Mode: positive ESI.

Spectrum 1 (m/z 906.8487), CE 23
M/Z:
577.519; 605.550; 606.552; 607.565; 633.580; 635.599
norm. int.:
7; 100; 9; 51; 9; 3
Lipid: TG 54:1 (C57H108O6, [M+NH4]+). It comes off at 13.2 min.
Peak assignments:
  633.580 C41H77O4+
  607.565 C39H75O4+
  605.550 C39H73O4+
  577.519 C37H69O4+

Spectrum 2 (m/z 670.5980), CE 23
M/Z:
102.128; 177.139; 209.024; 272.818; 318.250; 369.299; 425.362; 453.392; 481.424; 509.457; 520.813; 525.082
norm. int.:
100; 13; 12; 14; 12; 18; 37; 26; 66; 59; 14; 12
Ion formula C40H80NO6+; adduct and structure open. (p = 0.99). It comes off at 13.2 min.
Peak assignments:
  509.457 C32H61O4+
  481.424 C30H57O4+
  453.392 C28H53O4+
  425.362 C26H49O4+
  369.299 C22H41O4+

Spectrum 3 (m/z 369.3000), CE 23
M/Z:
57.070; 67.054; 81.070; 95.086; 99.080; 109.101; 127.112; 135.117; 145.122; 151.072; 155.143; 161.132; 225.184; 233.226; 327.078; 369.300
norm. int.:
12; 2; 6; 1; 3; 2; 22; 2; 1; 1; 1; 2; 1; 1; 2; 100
Ion formula C22H41O4+; adduct and structure open. (p = 1.00). It comes off at 13.2 min.
Peak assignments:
  369.300 C22H41O4+ precursor
  233.226 C17H29+
  225.184 C14H25O2+
  161.132 C12H17+
  155.143 C10H19O+
  145.122 C8H17O2+
  135.117 C10H15+
  127.112 C8H15O+
  109.101 C8H13+
  99.080 C6H11O+
  81.070 C6H9+
  67.054 C5H7+
  57.070 C4H9+

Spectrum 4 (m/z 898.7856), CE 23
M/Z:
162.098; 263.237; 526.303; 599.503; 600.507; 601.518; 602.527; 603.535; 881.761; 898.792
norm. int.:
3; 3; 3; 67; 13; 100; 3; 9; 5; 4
Ion C57H104NO6+, likely [M+NH4]+ of C57H100O6; structure open. (p = 0.96). It comes off at 13.2 min.
Peak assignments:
  898.792 C57H104NO6+ precursor
  881.761 C57H101O6+ (NH3 lost)
  603.535 C39H71O4+
  601.518 C39H69O4+
  599.503 C39H67O4+

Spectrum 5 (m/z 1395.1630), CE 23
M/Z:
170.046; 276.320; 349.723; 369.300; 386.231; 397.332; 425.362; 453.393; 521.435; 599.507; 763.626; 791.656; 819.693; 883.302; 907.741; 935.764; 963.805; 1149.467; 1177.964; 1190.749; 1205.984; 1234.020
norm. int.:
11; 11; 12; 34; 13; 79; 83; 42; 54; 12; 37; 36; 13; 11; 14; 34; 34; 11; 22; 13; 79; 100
Not annotated. It comes off at 13.2 min.

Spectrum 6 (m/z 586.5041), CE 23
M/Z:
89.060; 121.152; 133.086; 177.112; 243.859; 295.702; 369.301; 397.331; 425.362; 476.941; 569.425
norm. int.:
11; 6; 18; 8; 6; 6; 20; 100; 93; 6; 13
Ion formula probably C34H68NO6+. It comes off at 13.2 min.
Peak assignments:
  425.362 C26H49O4+
  397.331 C24H45O4+
  369.301 C22H41O4+

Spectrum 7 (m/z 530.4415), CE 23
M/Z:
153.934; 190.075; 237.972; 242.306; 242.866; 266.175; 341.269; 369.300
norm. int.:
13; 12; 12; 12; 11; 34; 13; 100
Ion formula C30H60NO6+; adduct and structure open. (p = 1.00). It comes off at 13.3 min.
Peak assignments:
  369.300 C22H41O4+
  341.269 C20H37O4+
  266.175 C15H24NO3+

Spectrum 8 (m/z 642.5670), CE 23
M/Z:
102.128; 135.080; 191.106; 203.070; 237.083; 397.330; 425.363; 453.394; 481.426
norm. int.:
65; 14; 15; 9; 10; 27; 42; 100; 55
Ion formula C38H76NO6+; adduct and structure open. (p = 1.00). It comes off at 13.3 min.
Peak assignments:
  481.426 C30H57O4+
  453.394 C28H53O4+
  425.363 C26H49O4+
  397.330 C24H45O4+
  191.106 C12H15O2+
  135.080 C9H11O+

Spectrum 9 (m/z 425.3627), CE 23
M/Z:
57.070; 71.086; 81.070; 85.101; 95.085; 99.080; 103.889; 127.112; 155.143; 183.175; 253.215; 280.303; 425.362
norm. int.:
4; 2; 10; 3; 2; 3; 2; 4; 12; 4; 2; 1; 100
Ion formula C26H49O4+; adduct and structure open. May be an in-source fragment. (p = 1.00). It comes off at 13.3 min.
Peak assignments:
  425.362 C26H49O4+ precursor
  253.215 C16H29O2+
  183.175 C12H23O+
  155.143 C10H19O+
  127.112 C8H15O+
  99.080 C6H11O+
  95.085 C7H11+
  85.101 C6H13+
  81.070 C6H9+
  71.086 C5H11+
  57.070 C4H9+

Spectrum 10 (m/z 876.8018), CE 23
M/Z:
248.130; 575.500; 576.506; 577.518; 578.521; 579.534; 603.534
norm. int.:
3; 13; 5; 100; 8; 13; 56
Lipid: TG 52:2 (C55H102O6, [M+NH4]+). It comes off at 13.3 min.
Peak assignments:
  603.534 C39H71O4+
  579.534 C37H71O4+
  577.518 C37H69O4+

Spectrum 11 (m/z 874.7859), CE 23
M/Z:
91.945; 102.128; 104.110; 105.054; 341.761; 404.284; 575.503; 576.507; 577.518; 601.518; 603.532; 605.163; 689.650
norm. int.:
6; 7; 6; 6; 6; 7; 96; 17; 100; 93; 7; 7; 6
triacylglycerol; TG 52:3; C55H100O6; [M+NH4]+. It comes off at 13.3 min.
Peak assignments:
  601.518 C39H69O4+
  577.518 C37H69O4+
  575.503 C37H67O4+
  105.054 C4H9O3+
  102.128 C6H16N+

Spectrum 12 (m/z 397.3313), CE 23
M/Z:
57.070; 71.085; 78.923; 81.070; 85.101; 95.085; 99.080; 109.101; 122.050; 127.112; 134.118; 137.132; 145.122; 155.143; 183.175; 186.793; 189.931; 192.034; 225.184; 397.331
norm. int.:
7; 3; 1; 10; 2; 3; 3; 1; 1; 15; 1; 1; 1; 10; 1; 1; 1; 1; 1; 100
Ion formula C24H45O4+; adduct and structure open. May be an in-source fragment. (p = 0.99). It comes off at 13.3 min.
Peak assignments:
  397.331 C24H45O4+ precursor
  183.175 C12H23O+
  155.143 C10H19O+
  145.122 C8H17O2+
  137.132 C10H17+
  127.112 C8H15O+
  109.101 C8H13+
  99.080 C6H11O+
  95.085 C7H11+
  85.101 C6H13+
  81.070 C6H9+
  71.085 C5H11+
  57.070 C4H9+

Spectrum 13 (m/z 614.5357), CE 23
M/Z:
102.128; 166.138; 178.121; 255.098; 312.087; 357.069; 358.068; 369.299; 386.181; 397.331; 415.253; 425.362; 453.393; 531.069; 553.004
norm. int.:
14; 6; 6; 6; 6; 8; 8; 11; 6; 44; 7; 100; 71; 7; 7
Ion C36H72NO6+, likely [M+NH4]+ of C36H68O6; structure open. Likely class: Glycerolipids. (p = 0.97). It comes off at 13.4 min.
Peak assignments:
  453.393 C28H53O4+
  425.362 C26H49O4+
  397.331 C24H45O4+
  369.299 C22H41O4+

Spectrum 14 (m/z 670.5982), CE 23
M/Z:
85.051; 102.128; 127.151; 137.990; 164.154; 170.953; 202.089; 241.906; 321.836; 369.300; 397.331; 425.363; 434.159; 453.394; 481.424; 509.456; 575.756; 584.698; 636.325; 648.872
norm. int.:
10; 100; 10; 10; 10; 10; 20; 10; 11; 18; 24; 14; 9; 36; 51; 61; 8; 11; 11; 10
Ion formula C40H80NO6+; adduct and structure open. (p = 0.99). It comes off at 13.4 min.
Peak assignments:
  509.456 C32H61O4+
  481.424 C30H57O4+
  453.394 C28H53O4+
  425.363 C26H49O4+
  397.331 C24H45O4+
  369.300 C22H41O4+

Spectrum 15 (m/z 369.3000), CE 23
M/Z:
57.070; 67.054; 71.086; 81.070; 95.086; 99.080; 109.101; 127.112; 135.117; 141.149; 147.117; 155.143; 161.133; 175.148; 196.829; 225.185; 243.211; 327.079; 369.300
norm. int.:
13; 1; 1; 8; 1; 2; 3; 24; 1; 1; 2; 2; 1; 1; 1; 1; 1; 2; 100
Ion formula C22H41O4+; adduct and structure open. (p = 1.00). It comes off at 13.4 min.
Peak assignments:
  369.300 C22H41O4+ precursor
  225.185 C14H25O2+
  175.148 C13H19+
  161.133 C12H17+
  155.143 C10H19O+
  147.117 C11H15+
  127.112 C8H15O+
  109.101 C8H13+
  99.080 C6H11O+
  95.086 C7H11+
  81.070 C6H9+
  71.086 C5H11+
  67.054 C5H7+
  57.070 C4H9+

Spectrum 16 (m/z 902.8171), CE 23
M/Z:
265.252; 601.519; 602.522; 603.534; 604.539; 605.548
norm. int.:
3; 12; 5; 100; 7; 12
[M+NH4]+ of TG 54:3, C57H104O6 (rule-based lipid annotation). It comes off at 13.4 min.
Peak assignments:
  605.548 C39H73O4+
  603.534 C39H71O4+
  601.519 C39H69O4+

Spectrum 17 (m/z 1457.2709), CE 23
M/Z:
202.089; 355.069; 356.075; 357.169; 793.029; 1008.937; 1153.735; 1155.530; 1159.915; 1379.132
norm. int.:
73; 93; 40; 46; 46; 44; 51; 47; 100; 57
Not annotated. It comes off at 13.4 min.

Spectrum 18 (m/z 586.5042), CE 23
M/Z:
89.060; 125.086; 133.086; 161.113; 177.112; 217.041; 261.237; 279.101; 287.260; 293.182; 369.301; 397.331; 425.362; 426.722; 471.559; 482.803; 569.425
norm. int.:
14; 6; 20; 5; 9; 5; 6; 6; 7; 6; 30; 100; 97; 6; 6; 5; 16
Ion formula probably C34H68NO6+. It comes off at 13.4 min.
Peak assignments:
  425.362 C26H49O4+
  397.331 C24H45O4+
  369.301 C22H41O4+

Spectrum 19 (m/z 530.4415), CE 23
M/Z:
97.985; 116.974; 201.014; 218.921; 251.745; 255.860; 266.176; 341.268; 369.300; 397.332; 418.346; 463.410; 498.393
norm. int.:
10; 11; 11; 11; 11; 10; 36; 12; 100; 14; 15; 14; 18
Ion formula C30H60NO6+; adduct and structure open. (p = 1.00). It comes off at 13.4 min.
Peak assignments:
  369.300 C22H41O4+
  341.268 C20H37O4+
  266.176 C15H24NO3+

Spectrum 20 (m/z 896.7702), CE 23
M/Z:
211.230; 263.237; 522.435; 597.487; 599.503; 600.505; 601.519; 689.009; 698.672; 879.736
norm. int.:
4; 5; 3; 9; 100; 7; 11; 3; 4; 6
triacylglycerol; TG 54:6; C57H98O6; [M+NH4]+. Sum composition; the individual chains are not resolved. It comes off at 13.4 min.
Peak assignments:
  601.519 C39H69O4+
  599.503 C39H67O4+
  597.487 C39H65O4+
  263.237 C18H31O+

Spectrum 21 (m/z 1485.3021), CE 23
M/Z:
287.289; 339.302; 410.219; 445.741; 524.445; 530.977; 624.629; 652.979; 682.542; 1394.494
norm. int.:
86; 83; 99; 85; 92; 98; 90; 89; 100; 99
Unassigned. It comes off at 13.5 min.

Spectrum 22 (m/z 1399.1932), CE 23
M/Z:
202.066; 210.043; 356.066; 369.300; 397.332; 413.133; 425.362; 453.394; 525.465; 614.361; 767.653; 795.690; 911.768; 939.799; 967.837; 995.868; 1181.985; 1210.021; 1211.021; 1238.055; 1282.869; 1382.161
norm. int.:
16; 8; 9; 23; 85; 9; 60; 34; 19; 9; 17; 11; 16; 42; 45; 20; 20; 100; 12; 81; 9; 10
No confident match or formula. It comes off at 13.5 min.

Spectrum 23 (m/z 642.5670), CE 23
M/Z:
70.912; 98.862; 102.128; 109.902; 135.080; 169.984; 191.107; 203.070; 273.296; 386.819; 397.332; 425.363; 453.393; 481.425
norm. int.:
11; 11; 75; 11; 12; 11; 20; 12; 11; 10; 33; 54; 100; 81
Ion formula C38H76NO6+; adduct and structure open. (p = 1.00). It comes off at 13.5 min.
Peak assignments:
  481.425 C30H57O4+
  453.393 C28H53O4+
  425.363 C26H49O4+
  397.332 C24H45O4+
  191.107 C12H15O2+
  135.080 C9H11O+

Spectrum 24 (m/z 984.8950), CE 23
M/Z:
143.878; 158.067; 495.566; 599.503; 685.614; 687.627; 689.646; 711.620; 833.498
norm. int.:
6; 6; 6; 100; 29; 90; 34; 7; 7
Lipid: TG 60:4 (C63H114O6, [M+NH4]+). It comes off at 13.5 min.
Peak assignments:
  689.646 C45H85O4+
  687.627 C45H83O4+
  685.614 C45H81O4+
  599.503 C39H67O4+

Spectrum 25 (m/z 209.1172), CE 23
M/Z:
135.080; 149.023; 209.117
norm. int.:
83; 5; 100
Ion formula C12H17O3+; adduct and structure open. (p = 0.98). It comes off at 13.5 min.
Peak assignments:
  209.117 C12H17O3+ precursor
  135.080 C9H11O+ (C3H6O2 lost)

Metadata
Species: Homo sapiens
Mass spectrometer: Thermo Orbitrap Exploris 240
Study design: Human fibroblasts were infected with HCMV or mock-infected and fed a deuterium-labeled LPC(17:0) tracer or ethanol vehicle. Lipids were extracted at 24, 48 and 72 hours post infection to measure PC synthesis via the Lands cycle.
Preparation in this study: Cells washed with PBS, scraped in cold 50% methanol, lipids extracted twice with chloroform, dried, resuspended in methanol:chloroform:isopropanol 1:1:1; reverse-phase C18 UHPLC, Orbitrap Exploris 240, positive mode, full scan with dd-MS2.
Strain: HFF-hTERT fibroblasts
Time: 72 hours post infection
Material: cultured fibroblast cells
Treatment: HCMV infection (TB40/E-GFP)
Project: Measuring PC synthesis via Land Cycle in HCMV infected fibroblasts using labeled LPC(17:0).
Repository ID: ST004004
